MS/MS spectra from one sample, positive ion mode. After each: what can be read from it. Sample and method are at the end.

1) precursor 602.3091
strong (>30%): 217.121 255.100
medium (5-30%): 218.123 227.106 [C15H15O2+] 245.115 256.103 273.111 330.205 357.184 [C13H29N2O9+] 365.139
ID: Likely formula C26H43N5O11 ([M+H]+, ion C26H44N5O11+). (p = 0.95). tR 165 s.

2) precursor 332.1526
strong (>30%): 105.035 [C7H5O+] 149.062 [C9H9O2+ (loss of C9H13NO3)]
medium (5-30%): 116.108 123.118 [C9H15+] 150.065
weak (<5%): 81.072 117.113 142.124 215.025 330.232
ID: Composition C18H22NO5+; not identified further. Class: Benzene and substituted derivatives. (p = 0.99). tR 174 s.

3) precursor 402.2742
strong (>30%): 89.062 103.077 [C5H11O2+] 133.087 [C6H13O3+] 147.104
medium (5-30%): 59.052 70.068 167.075 177.114 [C8H17O4+] 385.249
weak (<5%): 134.091
ID: Composition C17H40NO9+; not identified further. (p = 1.00). tR 191 s.

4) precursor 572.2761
strong (>30%): 167.073
medium (5-30%): 163.077 [C10H11O2+] 168.076 181.088 [C10H13O3+] 193.088 233.120 237.114 [C13H17O4+] 355.157 [C14H27O10+] 387.183 [C15H31O11+ (loss of C12H11NO)] 405.194
ID: Composition C27H42NO12+; not identified further. (p = 1.00). tR 208 s.

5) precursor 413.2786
strong (>30%): 89.061 [C4H9O2+] 133.088 [C6H13O3+]
medium (5-30%): 87.044 [C4H7O2+] 87.081 [C5H11O+] 105.035 [C7H5O+] 131.108 [C7H15O2+] 177.115 256.193 275.076 411.241
ID: Likely formula C19H40O9 ([M+H]+, ion C19H41O9+). (p = 0.96). tR 230 s.
Structure candidates for C19H40O9 [M+H]+, most likely first: CCCOCCOCCOCCOCCOCCOCCOCCOCCO: 0.11; CC(C)OCCOCCOCCOCCOCCOCCOCCOCCO: 0.04; other: 0.85

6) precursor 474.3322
strong (>30%): 89.062 [C4H9O2+] 131.108 [C7H15O2+] 133.088 [C6H13O3+] 177.114 [C8H17O4+]
medium (5-30%): 87.082 [C5H11O+] 117.093 [C6H13O2+] 175.136 221.140 [C10H21O5+] 299.143 457.306 [C21H45O10+ (loss of NH3)]
ID: Likely formula C21H44O10 ([M+NH4]+, ion C21H48NO10+). (p = 0.99). tR 237 s.
Structure candidates for C21H44O10 [M+NH4]+, most likely first: CCCOCCOCCOCCOCCOCCOCCOCCOCCOCCO: 0.30; CC(C)OCCOCCOCCOCCOCCOCCOCCOCCOCCO: 0.21; CCCC(O)COCCOCCOCCOCCOCCOCCOCCOCCO: 0.03; other: 0.46

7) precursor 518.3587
strong (>30%): 89.062 [C4H9O2+] 131.108 [C7H15O2+] 133.087 [C6H13O3+] 177.115
medium (5-30%): 87.083 117.093 175.135 221.139 [C10H21O5+] 501.332 [C23H49O11+ (loss of NH3)] 518.359 [C23H52NO11+ precursor]
ID: Composition C23H52NO11+; not identified further. Class: Organooxygen compounds. (p = 0.99). tR 240 s.

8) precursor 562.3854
strong (>30%): 89.061 [C4H9O2+] 131.108 [C7H15O2+] 133.088 [C6H13O3+] 175.135 177.115
medium (5-30%): 87.083 117.093 221.141 [C10H21O5+] 545.357 [C25H53O12+ (loss of NH3)] 562.385 [C25H56NO12+ precursor]
ID: Composition C25H56NO12+; not identified further. (p = 0.99). tR 245 s.

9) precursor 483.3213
strong (>30%): 401.296 [C28H37N2+ (loss of CH6O4)] 419.308 [C28H39N2O+ (loss of CH2O2 + H2O)] 429.291 [C29H37N2O+ (loss of 3 H2O)] 430.294 447.302 [C29H39N2O2+ (loss of 2 H2O)] 465.312 [C29H41N2O3+ (loss of H2O)]
medium (5-30%): 125.095 [C8H13O+] 189.108 448.300 461.180
ID: Precursor ion composition C29H43N2O4+; no structure assigned. tR 381 s.

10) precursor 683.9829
strong (>30%): 89.062 133.088 144.080 [C10H10N+] 166.093 177.115
medium (5-30%): 188.107 221.141 333.193 377.220 421.245
ID: Formula C18H15BrFN7O16 ([M+H]+), rings plus double bonds: 14. No structure assigned. tR 541 s.

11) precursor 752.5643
strong (>30%): 361.276 [C23H37O3+]
medium (5-30%): 115.077 [C6H11O2+] 117.092 [C6H13O2+] 175.134 [C9H19O3+] 184.076 307.301 [C21H39O+] 362.280 389.252 392.295 611.540 [C41H71O3+ (loss of C2H8NO4P)]
ID: Composition C43H79NO7P+; not identified further. (p = 0.95). tR 574 s.

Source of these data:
Species: Homo sapiens
MS platform: maXis
Preparation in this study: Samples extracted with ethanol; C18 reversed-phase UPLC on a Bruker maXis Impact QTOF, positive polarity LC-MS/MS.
Material: feces
Method: C18 RP-UPLC maXis Impact positive mode
Clinical group: healthy late preterm infant
Keywords: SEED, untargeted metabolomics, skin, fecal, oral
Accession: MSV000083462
